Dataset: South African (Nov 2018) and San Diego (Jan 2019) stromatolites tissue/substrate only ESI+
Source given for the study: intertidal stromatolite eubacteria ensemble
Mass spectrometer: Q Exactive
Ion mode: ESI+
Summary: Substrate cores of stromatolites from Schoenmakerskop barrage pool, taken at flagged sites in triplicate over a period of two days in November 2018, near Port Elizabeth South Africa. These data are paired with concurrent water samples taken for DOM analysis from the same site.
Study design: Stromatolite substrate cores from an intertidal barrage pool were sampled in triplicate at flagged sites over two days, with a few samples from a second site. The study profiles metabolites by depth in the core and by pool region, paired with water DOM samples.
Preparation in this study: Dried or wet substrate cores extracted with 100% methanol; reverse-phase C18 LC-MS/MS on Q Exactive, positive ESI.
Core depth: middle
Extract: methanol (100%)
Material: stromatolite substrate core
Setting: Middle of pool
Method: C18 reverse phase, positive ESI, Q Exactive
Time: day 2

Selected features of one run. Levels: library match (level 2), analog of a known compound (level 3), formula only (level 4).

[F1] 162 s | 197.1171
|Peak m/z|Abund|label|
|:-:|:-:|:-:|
|93.0699|74|C7H9+ (C4H8O3 lost)|
|105.0699|65|C8H9+ (C3H8O3 lost)|
|107.0854|300|C8H11+ (C3H6O3 lost)|
|121.0644|36|C8H9O+ (C3H8O2 lost)|
|133.1010|317|C10H13+ (CH2O2 + H2O lost)|
|135.1167|509|C10H15+ (CH2O3 lost)|
|151.1118|54|C10H15O+ (CH2O2 lost)|
|161.0961|291|C11H13O+ (2 H2O lost)|
|179.1065|973|C11H15O2+ (H2O lost)|
|197.1172|999|C11H17O3+ precursor|
Call: [M+H]+ of Loliolide (C11H16O3); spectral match. CC12CC(O)CC(C)(C)C1=CC(=O)O2

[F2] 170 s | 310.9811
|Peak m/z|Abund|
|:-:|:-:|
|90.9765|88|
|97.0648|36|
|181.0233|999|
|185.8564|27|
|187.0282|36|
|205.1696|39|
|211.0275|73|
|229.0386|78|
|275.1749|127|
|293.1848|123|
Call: Unknown.

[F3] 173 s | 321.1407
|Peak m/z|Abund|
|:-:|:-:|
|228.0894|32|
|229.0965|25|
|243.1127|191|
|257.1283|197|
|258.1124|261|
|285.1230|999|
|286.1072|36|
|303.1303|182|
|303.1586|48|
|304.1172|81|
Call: Unassigned.

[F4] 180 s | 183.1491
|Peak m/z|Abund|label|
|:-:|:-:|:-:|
|83.0493|49|C5H7O+ (C5H12N2 lost)|
|85.0648|98|C5H9O+ (C5H10N2 lost)|
|90.9475|25||
|100.0756|396|C5H10NO+ (C5H9N lost)|
|113.9636|379||
|131.9742|120||
|141.9585|84||
|156.1382|999|C9H18NO+ (HCN lost)|
|159.9689|61||
|183.1488|142|C10H19N2O+ precursor|
Call: Likely formula C10H18N2O ([M+H]+, ion C10H19N2O+).

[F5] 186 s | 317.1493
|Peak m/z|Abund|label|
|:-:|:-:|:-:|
|136.0756|213|C8H10NO+ (C9H11NO3 lost)|
|148.0755|799|C9H10NO+ (C8H11NO3 lost)|
|166.0861|785|C9H12NO2+ (C8H9NO2 lost)|
|174.0912|131|C11H12NO+ (C6H9NO3 lost)|
|194.0810|999|C10H12NO3+ (C7H9NO lost)|
|229.1335|269|C14H17N2O+ (C3H4O3 lost)|
|257.1283|115|C15H17N2O2+ (C2H4O2 lost)|
|271.1439|302|C16H19N2O2+ (CH2O2 lost)|
|289.1543|98|C16H21N2O3+ (CO lost)|
|299.1388|190|C17H19N2O3+ (H2O lost)|
Call: Ion formula C17H21N2O4+; adduct and structure open.
